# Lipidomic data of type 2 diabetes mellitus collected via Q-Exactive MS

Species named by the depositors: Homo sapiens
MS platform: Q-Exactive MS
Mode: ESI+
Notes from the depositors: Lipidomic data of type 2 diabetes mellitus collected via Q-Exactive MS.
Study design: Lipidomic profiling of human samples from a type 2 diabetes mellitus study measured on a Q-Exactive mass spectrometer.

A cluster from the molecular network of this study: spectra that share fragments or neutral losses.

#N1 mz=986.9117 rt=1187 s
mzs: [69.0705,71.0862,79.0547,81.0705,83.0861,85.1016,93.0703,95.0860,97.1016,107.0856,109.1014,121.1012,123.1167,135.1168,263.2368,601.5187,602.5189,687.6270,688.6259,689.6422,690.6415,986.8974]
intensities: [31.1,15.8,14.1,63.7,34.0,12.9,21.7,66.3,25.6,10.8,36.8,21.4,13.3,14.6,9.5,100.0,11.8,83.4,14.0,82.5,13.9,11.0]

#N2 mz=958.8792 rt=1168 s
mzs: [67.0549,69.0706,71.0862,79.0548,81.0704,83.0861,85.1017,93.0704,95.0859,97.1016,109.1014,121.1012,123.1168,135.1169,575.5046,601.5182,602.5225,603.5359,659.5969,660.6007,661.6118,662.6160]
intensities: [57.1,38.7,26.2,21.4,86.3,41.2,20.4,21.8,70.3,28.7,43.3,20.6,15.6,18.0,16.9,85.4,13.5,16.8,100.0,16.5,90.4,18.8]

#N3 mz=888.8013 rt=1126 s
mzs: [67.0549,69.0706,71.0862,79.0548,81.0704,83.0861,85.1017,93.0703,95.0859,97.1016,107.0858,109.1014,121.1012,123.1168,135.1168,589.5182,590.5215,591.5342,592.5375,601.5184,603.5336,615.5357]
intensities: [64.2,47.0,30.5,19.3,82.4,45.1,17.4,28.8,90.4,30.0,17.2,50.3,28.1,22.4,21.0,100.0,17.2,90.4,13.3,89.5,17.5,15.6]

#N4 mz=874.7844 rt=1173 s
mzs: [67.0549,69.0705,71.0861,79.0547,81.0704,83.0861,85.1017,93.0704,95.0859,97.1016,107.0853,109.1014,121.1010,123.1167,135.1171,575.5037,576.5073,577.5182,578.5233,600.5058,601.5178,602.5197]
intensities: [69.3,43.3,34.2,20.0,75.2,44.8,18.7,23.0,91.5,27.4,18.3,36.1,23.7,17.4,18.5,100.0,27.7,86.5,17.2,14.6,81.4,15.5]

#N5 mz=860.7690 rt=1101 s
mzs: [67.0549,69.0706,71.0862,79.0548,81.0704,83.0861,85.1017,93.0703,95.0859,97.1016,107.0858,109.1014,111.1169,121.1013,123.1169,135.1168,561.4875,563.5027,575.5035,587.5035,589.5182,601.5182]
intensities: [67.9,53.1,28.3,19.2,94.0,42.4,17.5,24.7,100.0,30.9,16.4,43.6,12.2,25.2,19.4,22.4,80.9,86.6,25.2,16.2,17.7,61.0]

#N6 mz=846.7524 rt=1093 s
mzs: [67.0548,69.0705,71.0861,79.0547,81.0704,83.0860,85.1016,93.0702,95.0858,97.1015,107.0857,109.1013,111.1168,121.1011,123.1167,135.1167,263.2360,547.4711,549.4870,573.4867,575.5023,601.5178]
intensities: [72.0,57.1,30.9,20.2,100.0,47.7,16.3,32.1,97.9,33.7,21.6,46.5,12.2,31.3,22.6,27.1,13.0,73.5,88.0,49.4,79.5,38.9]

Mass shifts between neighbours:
N3 to N2: +70.0779, +C5H10
N5 to N3: +28.0323, +C2H4
N4 to N3: +14.0169, +CH2
N6 to N3: +42.0490, +C3H6
N3 to N1: +98.1104, +C7H14

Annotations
N3: [M+NH4]+ of TG 53:3, C56H102O6 (rule-based lipid annotation).
N2: [M+NH4]+ of TG 58:3, C61H112O6 (rule-based lipid annotation). Only the total of carbons and double bonds is known.
N5: [M+NH4]+ of TG 51:3, C54H98O6 (rule-based lipid annotation).
N4: [M+NH4]+ of TG 52:3, C55H100O6 (rule-based lipid annotation).
N6: Lipid: TG 50:3 (C53H96O6, [M+NH4]+).
N1: triacylglycerol; TG 60:3; C63H116O6; [M+NH4]+.
